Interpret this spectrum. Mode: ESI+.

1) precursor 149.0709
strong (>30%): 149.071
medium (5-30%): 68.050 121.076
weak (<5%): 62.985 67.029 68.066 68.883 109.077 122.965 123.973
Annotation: The ion is C8H9N2O+. (p = 0.99). RT 6.5 min.
Peaks: m/z 67.029 C3H3N2+ | m/z 68.050 C4H6N+ | m/z 121.076 C7H9N2+ | m/z 149.071 C8H9N2O+ (precursor)

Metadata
Instrument: Q Exactive
Preparation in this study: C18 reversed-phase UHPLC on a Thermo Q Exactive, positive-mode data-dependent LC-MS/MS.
Sample metadata: run type: standard; material: standard mix; method: C18 reversed-phase UHPLC, Q Exactive, positive mode
Dataset: EMP 500 Metabolomics
Tags: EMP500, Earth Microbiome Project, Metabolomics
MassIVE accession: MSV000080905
